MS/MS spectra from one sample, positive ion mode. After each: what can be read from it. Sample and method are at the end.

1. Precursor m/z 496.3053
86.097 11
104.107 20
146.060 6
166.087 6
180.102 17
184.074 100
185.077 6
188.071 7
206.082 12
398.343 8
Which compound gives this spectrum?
Fragment formulas: 184.074 C5H15NO4P+, 180.102 C10H14NO2+, 104.107 C5H14NO+. C23H47NO8P+; most likely C23H46NO8P as [M+H]+. No structure assigned. Likely class: Glycerophospholipids. Retention time: 3.4 min.

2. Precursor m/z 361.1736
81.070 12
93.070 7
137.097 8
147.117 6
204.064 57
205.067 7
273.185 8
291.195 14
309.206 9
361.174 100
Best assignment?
Composition C17H26N2NaO5+; not identified further. This ion alone may not settle the call. Retention time: 3.1 min.

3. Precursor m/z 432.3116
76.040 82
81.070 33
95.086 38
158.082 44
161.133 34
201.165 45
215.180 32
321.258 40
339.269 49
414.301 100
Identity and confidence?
Fragment formulas: 414.301 C26H40NO3+, 339.269 C24H35O+, 321.258 C24H33+, 201.165 C15H21+, 158.082 C7H12NO3+, 76.040 C2H6NO2+. Composition C26H42NO4+; not identified further. Likely class: Steroids and steroid derivatives. Retention time: 4.4 min.

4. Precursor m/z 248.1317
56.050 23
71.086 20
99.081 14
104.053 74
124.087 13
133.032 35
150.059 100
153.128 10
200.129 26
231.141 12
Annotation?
Fragment formulas: 150.059 C5H12NO2S+, 104.053 C4H10NS+. [M+H]+ of Met-C6:0 (C11H21NO3S); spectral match. CCCCCC(=O)NC(CCSC)C(=O)O Stereochemistry is not determined. Retention time: 3.6 min.

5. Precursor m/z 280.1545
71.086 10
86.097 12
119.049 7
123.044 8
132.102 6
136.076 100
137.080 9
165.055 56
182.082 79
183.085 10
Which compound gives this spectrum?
Marker ions: 136.076 tyrosine immonium. C15H21NO4, [M+H]+, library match (level 2). SMILES CCCCCC(=O)NC(Cc1ccc(O)cc1)C(=O)O. Retention time: 3.3 min.

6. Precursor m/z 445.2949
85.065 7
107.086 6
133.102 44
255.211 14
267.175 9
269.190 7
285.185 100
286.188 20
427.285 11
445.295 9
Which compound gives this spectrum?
Main product ions: 285.185 C19H25O2+, 255.211 C19H27+, 133.102 C10H13+. Composition C27H41O5+; not identified further. Retention time: 4.6 min.

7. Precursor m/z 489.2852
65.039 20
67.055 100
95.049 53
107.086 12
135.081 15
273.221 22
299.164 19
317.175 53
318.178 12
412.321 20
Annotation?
Composition C28H41O7+; not identified further. Likely class: Steroids and steroid derivatives. Retention time: 3.6 min.

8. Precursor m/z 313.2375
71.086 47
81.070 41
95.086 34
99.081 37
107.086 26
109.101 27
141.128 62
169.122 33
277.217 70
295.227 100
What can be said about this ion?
Fragment formulas: 295.227 C18H31O3+, 277.217 C18H29O2+. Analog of FA 18:2;O; mass difference +15.9949, +O. 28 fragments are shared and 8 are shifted. Likely C18H32O4, observed as [M+H]+. Treat the relationship as a lead only. Retention time: 4.2 min.

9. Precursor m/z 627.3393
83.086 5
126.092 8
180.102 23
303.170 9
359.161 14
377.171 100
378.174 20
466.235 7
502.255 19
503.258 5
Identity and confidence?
Peaks explained: 377.171 C19H25N2O6+, 180.102 C10H14NO2+. C33H47N4O8+; most likely C33H46N4O8 as [M+H]+. No structure assigned. Likely class: Tetrapyrroles and derivatives. Retention time: 3.6 min.

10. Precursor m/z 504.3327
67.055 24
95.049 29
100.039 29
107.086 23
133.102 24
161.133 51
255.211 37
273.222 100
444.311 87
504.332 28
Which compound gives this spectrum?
Peaks explained: 444.311 C27H42NO4+, 273.222 C19H29O+, 161.133 C12H17+. Composition C29H46NO6+; not identified further. Likely class: Steroids and steroid derivatives. Retention time: 3.8 min.

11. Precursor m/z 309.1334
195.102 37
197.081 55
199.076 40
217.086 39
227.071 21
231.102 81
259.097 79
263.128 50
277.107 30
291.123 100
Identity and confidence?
Fragment formulas: 291.123 C16H19O5+, 231.102 C14H15O3+. C16H21O6+; most likely C16H20O6 as [M+H]+. No structure assigned. Likely class: Prenol lipids. Retention time: 4.0 min.
Chance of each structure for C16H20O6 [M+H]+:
- COC1=C(OC)C(=O)C(CCC2(C)CCC(=O)O2)=C(C)C1=O: 30%
- COC1=C(OC)C(=O)C(CC=C(C)CCC(=O)O)=C(C)C1=O: 17%
- COCC12C(=O)C(OC)=CC(=O)C1CC=C(C)C2CC(=O)O: 9%
- C=CCC1=C(C(C)(C)CC(=O)O)C(=O)C(OC)=C(OC)C1=O: 4%
- something else: 40%

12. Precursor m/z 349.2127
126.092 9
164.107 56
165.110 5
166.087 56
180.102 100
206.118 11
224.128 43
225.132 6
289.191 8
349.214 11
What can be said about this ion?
Peaks explained: 224.128 C12H18NO3+, 180.102 C10H14NO2+, 166.087 C9H12NO2+, 164.107 C10H14NO+. C19H29N2O4+ fits the precursor and fragments; [M+H]+ of C19H28N2O4. Structure not assigned. Retention time: 3.5 min.

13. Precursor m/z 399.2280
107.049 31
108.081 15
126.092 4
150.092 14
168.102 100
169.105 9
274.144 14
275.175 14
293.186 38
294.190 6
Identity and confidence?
Assigned ions: 293.186 C16H25N2O3+, 168.102 C9H14NO2+, 108.081 C7H10N+, 107.049 C7H7O+. Ion formula probably C23H31N2O4+. Retention time: 3.8 min.

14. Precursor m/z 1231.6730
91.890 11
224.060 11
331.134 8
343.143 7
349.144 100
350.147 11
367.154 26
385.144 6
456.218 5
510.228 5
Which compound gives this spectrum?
Unassigned. Retention time: 4.5 min.

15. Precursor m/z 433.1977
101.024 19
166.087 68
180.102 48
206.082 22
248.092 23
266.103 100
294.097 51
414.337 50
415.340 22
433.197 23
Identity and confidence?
Main product ions: 294.097 C14H16NO6+, 266.103 C13H16NO5+, 166.087 C9H12NO2+. Composition C22H29N2O7+; not identified further. Retention time: 3.6 min.

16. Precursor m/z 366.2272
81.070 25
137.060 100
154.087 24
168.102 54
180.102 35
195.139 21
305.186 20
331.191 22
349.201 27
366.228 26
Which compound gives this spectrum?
Fragments: 180.102 C10H14NO2+, 168.102 C9H14NO2+, 137.060 C8H9O2+. Composition C20H32NO5+; not identified further. Retention time: 3.1 min.

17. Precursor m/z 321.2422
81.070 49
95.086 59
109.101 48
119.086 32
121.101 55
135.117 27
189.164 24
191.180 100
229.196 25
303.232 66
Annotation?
Assigned ions: 303.232 C20H31O2+, 191.180 C14H23+. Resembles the [M+H]+ spectrum of Sclareolide (CC1(C)CCCC2(C)C1CCC1(C)OC(=O)CC12, m/z 251.2006); the precursor differs by +C4H6O. 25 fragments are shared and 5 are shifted. Formula C20H32O3, [M+H]+. Treat the relationship as a lead only. Retention time: 4.6 min.

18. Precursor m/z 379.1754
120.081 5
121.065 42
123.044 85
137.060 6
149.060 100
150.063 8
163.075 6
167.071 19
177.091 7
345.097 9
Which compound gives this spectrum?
Peaks explained: 149.060 C9H9O2+, 123.044 C7H7O2+, 121.065 C8H9O+. C20H27O7+; most likely C20H26O7 as [M+H]+. No structure assigned. Retention time: 3.1 min.

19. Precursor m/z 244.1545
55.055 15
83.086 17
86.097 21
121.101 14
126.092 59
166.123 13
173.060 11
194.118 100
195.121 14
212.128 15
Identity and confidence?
Fragment formulas: 194.118 C11H16NO2+, 126.092 C7H12NO+, 86.097 C5H12N+, 83.086 C6H11+. Composition C12H22NO4+; not identified further. Retention time: 3.1 min.

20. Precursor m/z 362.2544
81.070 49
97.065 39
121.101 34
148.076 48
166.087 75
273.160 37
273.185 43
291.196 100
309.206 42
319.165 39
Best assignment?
Main product ions: 291.196 C18H27O3+, 166.087 C9H12NO2+. Composition C18H36NO6+; not identified further. Retention time: 3.2 min.

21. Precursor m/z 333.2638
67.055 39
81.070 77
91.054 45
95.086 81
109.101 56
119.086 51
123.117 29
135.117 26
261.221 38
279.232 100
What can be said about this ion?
Peaks explained: 279.232 C18H31O2+, 109.101 C8H13+, 95.086 C7H11+, 81.070 C6H9+. C18H37O5+; most likely C18H36O5 as [M+H]+. No structure assigned. Likely class: Fatty Acyls. Retention time: 3.8 min.
Chance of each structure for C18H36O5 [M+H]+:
- CCCCCC(O)C(O)CC(O)CCCCCCCCC(=O)O (in silico): 5%
- 9,10,13-trihydroxystearic acid, CCCCCC(O)CCC(O)C(O)CCCCCCCC(=O)O: 4%
- 9,12,13-trihydroxyoctadecanoic acid, CCCCCC(O)C(O)CCC(O)CCCCCCCC(=O)O (in silico): 3%
- something else: 88%

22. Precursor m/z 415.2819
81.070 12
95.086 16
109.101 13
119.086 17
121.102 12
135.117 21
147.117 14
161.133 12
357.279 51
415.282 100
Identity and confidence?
Peaks explained: 357.279 C24H37O2+, 135.117 C10H15+, 119.086 C9H11+. Formula C24H40O4, ion [M+Na]+. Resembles ChenoDeoxyCholic acid (CC(CCC(=O)O)C1CCC2C3C(O)CC4CC(O)CCC4(C)C3CCC12C) but not peak for peak; possibly an isomer. The spectrum does not separate it from CC(CCC(=O)O)C1CCC2C3CCC4C(O)C(O)CCC4(C)C3CCC12C. Class: Steroids and steroid derivatives. Retention time: 4.6 min.

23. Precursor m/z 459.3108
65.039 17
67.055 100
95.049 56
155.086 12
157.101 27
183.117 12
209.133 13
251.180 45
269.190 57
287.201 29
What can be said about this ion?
Peaks explained: 287.201 C19H27O2+, 269.190 C19H25O+, 251.180 C19H23+, 157.101 C12H13+, 95.049 C6H7O+, 67.055 C5H7+. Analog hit: Dihydrowithaferin A | CC1=C(CO)C(=O)OC(C(C)C2CCC3C4CC5OC56C(O)CCC(=O)C6(C)C4CCC23C)C1 | [M+H]+ | delta -13.9793 | +H2 -O. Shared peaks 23, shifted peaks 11. Ion C28H43O5+, neutral C28H42O5. Likely change: a carbonyl reduced to CH2. Treat the relationship as a lead only. Retention time: 4.1 min.

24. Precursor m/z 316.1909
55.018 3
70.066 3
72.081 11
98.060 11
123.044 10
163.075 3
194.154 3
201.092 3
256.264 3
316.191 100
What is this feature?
Ion formula probably C19H26NO3+. Retention time: 4.2 min.

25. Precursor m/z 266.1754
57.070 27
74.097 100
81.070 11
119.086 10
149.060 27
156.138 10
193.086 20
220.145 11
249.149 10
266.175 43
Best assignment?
Peaks explained: 193.086 C11H13O3+, 149.060 C9H9O2+, 74.097 C4H12N+, 57.070 C4H9+. Composition C15H24NO3+; not identified further. Retention time: 3.5 min.

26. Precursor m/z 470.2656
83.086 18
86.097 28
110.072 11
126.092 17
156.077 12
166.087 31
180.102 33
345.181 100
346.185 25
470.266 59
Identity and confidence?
Composition C26H36N3O5+; not identified further. Possibly formed in the source. Retention time: 3.2 min.

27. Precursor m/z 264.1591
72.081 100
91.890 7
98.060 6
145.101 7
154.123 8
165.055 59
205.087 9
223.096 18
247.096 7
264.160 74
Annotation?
Assigned ions: 205.087 C12H13O3+, 165.055 C9H9O3+, 154.123 C9H16NO+, 72.081 C4H10N+. Composition C15H22NO3+; not identified further. Retention time: 3.4 min.

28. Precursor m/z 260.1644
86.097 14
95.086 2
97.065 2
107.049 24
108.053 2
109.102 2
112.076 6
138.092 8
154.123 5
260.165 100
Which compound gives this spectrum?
Fragments: 107.049 C7H7O+, 86.097 C5H12N+. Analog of Piperanine (O=C(C=CCCc1ccc2c(c1)OCO2)N1CCCCC1); mass difference -27.9949, -CO. (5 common, 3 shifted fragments) So [M+H]+ of C16H21NO2. The formula is firmer than the structure. Retention time: 3.9 min.

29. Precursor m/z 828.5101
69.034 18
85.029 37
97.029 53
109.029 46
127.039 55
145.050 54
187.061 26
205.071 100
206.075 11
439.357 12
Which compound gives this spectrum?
Peaks explained: 205.071 C8H13O6+, 145.050 C6H9O4+, 127.039 C6H7O3+, 109.029 C6H5O2+, 97.029 C5H5O2+, 85.029 C4H5O2+. C43H74NO14+; most likely C43H70O14 as [M+NH4]+. No structure assigned. Likely class: Prenol lipids. Retention time: 4.3 min.

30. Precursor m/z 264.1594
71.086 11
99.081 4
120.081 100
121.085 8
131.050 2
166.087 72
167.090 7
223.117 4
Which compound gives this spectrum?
Diagnostic: 120.081 phenylalanine immonium. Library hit: Phe-C6:0; C15H21NO3; [M+H]+; CCCCCC(=O)NC(Cc1ccccc1)C(=O)O. Retention time: 4.0 min.

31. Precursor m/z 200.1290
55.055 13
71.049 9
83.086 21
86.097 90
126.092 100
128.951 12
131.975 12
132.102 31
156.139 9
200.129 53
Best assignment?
Fragments: 132.102 C6H14NO2+, 126.092 C7H12NO+, 86.097 C5H12N+, 83.086 C6H11+. Composition C10H18NO3+; not identified further. Retention time: 3.1 min.

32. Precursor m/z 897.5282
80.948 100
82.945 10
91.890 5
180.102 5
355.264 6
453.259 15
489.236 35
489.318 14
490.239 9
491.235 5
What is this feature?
Not annotated. Retention time: 4.3 min.

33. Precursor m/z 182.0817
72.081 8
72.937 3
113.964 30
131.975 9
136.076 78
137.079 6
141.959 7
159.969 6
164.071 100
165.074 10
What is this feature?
Assigned ions: 164.071 C9H10NO2+, 136.076 C8H10NO+. C9H12NO3+; most likely C9H11NO3 as [M+H]+. No structure assigned. Retention time: 3.1 min.

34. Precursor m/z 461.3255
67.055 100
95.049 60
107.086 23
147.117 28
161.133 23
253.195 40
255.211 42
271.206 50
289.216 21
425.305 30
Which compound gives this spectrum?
Fragments: 95.049 C6H7O+, 67.055 C5H7+. C28H45O5+; most likely C28H44O5 as [M+H]+. No structure assigned. Likely class: Steroids and steroid derivatives. Retention time: 4.3 min.

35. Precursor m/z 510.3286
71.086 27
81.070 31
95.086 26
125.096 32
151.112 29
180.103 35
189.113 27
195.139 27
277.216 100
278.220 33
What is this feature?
Peaks explained: 277.216 C18H29O2+, 180.103 C10H14NO2+, 125.096 C8H13O+, 81.070 C6H9+. Composition C24H48NO10+; not identified further. Retention time: 3.6 min.

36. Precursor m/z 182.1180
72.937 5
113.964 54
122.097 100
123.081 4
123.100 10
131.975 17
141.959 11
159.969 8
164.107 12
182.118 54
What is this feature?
Fragment formulas: 164.107 C10H14NO+, 123.081 C8H11O+, 122.097 C8H12N+. C10H16NO2+; most likely C10H15NO2 as [M+H]+. No structure assigned. Retention time: 3.6 min.
Chance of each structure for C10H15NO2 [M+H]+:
- 3-(2,4,5-trimethyl-1H-pyrrol-3-yl)propanoic acid, Cc1[nH]c(C)c(CCC(=O)O)c1C: 13%
- 3-(3,4,5-trimethyl-1H-pyrrol-2-yl)propanoic acid, Cc1[nH]c(CCC(=O)O)c(C)c1C: 6%
- something else: 81%

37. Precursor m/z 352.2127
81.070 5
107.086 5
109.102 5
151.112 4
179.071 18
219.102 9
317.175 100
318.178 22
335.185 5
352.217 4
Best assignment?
Fragment formulas: 317.175 C19H25O4+, 219.102 C13H15O3+, 179.071 C10H11O3+. C19H30NO5+; most likely C19H26O5 as [M+NH4]+. No structure assigned. Retention time: 4.6 min.

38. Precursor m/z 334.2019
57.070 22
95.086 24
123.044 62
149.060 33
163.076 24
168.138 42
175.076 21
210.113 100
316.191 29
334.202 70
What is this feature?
Fragment formulas: 210.113 C11H16NO3+, 168.138 C10H18NO+, 123.044 C7H7O2+. Composition C19H28NO4+; not identified further. Retention time: 3.6 min.

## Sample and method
Sample origin: Homo sapiens
Acquired on: Q Exactive
Preparation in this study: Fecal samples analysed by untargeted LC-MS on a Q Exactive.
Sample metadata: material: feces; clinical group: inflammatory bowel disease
Title: IBD Stool Samples Metabolomics
Accession: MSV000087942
